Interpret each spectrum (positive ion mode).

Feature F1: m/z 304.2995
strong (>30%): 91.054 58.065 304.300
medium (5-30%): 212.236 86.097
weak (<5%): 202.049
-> Benzododecinium, CCCCCCCCCCCC[N+](C)(C)Cc1ccccc1 or a close isomer (C21H38N, [M]+). Likely class: Benzene and substituted derivatives. Confidence 0.97. RT 9.2 min. CE 50.
Peak assignments: 58.065 C3H8N+; 86.097 C5H12N+; 91.054 C7H7+; 304.300 C21H38N+ (precursor)
Candidates for C21H38N [M]+, with the chance of each: Benzododecinium, CCCCCCCCCCCC[N+](C)(C)Cc1ccccc1, p=97%; something else, p=3%

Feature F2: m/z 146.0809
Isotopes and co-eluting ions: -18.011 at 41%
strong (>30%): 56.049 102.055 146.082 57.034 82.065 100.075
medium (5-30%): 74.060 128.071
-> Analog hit: a known compound | CC(=O)NC(C(=O)O)C(C)O | [M+H]+ | delta -15.9949 | -O. Formula C6H11NO3, [M+H]+. The link is tentative. RT 9.2 min. CE 50.
Peak assignments: 56.049 C3H6N+; 57.034 C3H5O+; 74.060 C3H8NO+; 82.065 C5H8N+; 100.075 C5H10NO+; 102.055 C4H8NO2+; 128.071 C6H10NO2+; 146.082 C6H12NO3+ (precursor)

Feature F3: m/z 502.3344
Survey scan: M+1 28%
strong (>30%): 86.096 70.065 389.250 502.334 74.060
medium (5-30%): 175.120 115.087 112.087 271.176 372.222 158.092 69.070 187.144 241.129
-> Ion C22H44N7O6+, likely [M+H]+ of C22H43N7O6; structure open. Confidence 0.99. RT 9.2 min. CE 50.
Peak assignments: 69.070 C5H9+; 70.065 C4H8N+; 74.060 C3H8NO+; 86.096 C5H12N+; 112.087 C5H10N3+; 115.087 C5H11N2O+; 158.092 C6H12N3O2+; 187.144 C9H19N2O2+; 241.129 C10H17N4O3+; 271.176 C12H23N4O3+; 389.250 C16H33N6O5+; 502.334 C22H44N7O6+ (precursor)

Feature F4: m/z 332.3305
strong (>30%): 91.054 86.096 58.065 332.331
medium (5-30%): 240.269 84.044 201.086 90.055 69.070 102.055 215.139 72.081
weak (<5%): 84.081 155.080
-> Benzyl-dimethyl-tetradecylammonium, CCCCCCCCCCCCCC[N+](C)(C)Cc1ccccc1 or a close isomer (C23H42N, [M]+). Confidence 0.93. RT 9.2 min. CE 50.
Peak assignments: 58.065 C3H8N+; 69.070 C5H9+; 72.081 C4H10N+; 86.096 C5H12N+; 91.054 C7H7+; 240.269 C16H34N+; 332.331 C23H42N+ (precursor)
Candidates for C23H42N [M]+, with the chance of each: Benzyl-dimethyl-tetradecylammonium, CCCCCCCCCCCCCC[N+](C)(C)Cc1ccccc1, p=93%; something else, p=7%

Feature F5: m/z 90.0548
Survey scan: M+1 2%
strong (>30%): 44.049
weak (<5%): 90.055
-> Ion C3H8NO2+, likely [M+H]+ of C3H7NO2; structure open. Confidence 0.99. RT 9.2 min. CE 50.
Peak assignments: 44.049 C2H6N+; 90.055 C3H8NO2+ (precursor)
Candidates for C3H7NO2 [M+H]+, with the chance of each: Alanine, CC(N)C(=O)O, p=26%; Sarcosine, CNCC(=O)O, p=13%; something else, p=61%

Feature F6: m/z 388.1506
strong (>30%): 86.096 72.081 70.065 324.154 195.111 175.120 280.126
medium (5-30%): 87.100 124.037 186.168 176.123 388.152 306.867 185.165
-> Ion C14H27N3NaO6S+, likely [M+Na]+ of C14H27N3O6S; structure open. Confidence 0.91. RT 9.2 min. CE 50.
Peak assignments: 70.065 C4H8N+; 72.081 C4H10N+; 86.096 C5H12N+; 124.037 C4H7NNaO2+; 175.120 C9H16N2Na+; 185.165 C10H21N2O+; 195.111 C8H16N2NaO2+; 280.126 C11H19N3NaO4+; 388.152 C14H27N3NaO6S+ (precursor)

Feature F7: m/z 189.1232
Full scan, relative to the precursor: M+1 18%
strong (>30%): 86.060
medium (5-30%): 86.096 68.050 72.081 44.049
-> Ion C8H17N2O3+, likely [M+H]+ of C8H16N2O3; structure open. Confidence 0.95. RT 9.2 min. CE 50.
Peak assignments: 44.049 C2H6N+; 68.050 C4H6N+; 72.081 C4H10N+; 86.060 C4H8NO+; 86.096 C5H12N+

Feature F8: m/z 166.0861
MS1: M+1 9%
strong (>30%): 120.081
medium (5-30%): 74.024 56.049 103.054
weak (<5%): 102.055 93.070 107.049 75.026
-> The ion is C9H12NO2+. Confidence 1.00. RT 9.2 min. CE 50.
Peak assignments: 56.049 C3H6N+; 74.024 C2H4NO2+; 102.055 C4H8NO2+; 103.054 C8H7+; 120.081 C8H10N+

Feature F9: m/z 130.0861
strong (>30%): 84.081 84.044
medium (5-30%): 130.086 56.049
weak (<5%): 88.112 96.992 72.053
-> The ion is C6H12NO2+. Possibly formed in the source. Confidence 1.00. RT 9.2 min. CE 50.
Peak assignments: 56.049 C3H6N+; 84.044 C4H6NO+; 84.081 C5H10N+; 130.086 C6H12NO2+ (precursor)

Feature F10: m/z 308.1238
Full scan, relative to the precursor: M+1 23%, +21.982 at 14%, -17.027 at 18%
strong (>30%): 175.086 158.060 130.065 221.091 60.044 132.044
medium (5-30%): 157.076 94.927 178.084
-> Ion C14H18N3O5+, likely [M+H]+ of C14H17N3O5; structure open. Likely class: Carboxylic acids and derivatives. Confidence 0.99. RT 9.2 min. CE 50.
Peak assignments: 60.044 C2H6NO+; 130.065 C9H8N+; 132.044 C8H6NO+; 157.076 C10H9N2+; 158.060 C10H8NO+; 175.086 C10H11N2O+; 221.091 C11H13N2O3+
Candidates for C14H17N3O5 [M+H]+, with the chance of each: NC(CO)C(=O)NC(CC1C(=O)Nc2ccccc21)C(=O)O (in silico), p=12%; NC(CC1C(=O)Nc2ccccc21)C(=O)NC(CO)C(=O)O (in silico), p=5%; something else, p=83%

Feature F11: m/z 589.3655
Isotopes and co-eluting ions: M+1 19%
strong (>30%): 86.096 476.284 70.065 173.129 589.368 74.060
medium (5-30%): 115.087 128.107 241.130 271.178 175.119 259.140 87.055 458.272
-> Ion C25H49N8O8+, likely [M+H]+ of C25H48N8O8; structure open. Likely class: Carboxylic acids and derivatives. Confidence 0.98. RT 9.2 min. CE 50.
Peak assignments: 70.065 C4H8N+; 74.060 C3H8NO+; 86.096 C5H12N+; 87.055 C3H7N2O+; 115.087 C5H11N2O+; 128.107 C7H14NO+; 173.129 C8H17N2O2+; 175.119 C6H15N4O2+; 259.140 C10H19N4O4+; 458.272 C19H36N7O6+; 589.368 C25H49N8O8+ (precursor)

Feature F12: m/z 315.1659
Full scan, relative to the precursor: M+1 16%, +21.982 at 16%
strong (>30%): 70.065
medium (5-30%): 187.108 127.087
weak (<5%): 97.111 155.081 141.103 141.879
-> Ion C13H23N4O5+, likely [M+H]+ of C13H22N4O5; structure open. Confidence 0.99. RT 9.2 min. CE 50.
Peak assignments: 70.065 C4H8N+; 127.087 C6H11N2O+; 141.103 C7H13N2O+; 155.081 C7H11N2O2+; 187.108 C8H15N2O3+
Candidates for C13H22N4O5 [M+H]+, with the chance of each: CC(N)C(=O)NCC(=O)N1CCCC1C(=O)NC(C)C(=O)O (in silico), p=21%; something else, p=79%

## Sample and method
Organism: Escherichia coli
Mass spectrometer: Thermo Orbitrap Exploris 240
Material: culture supernatant
Strain: clinical isolate
Dose: 4x MIC
Time: 4 h
Project: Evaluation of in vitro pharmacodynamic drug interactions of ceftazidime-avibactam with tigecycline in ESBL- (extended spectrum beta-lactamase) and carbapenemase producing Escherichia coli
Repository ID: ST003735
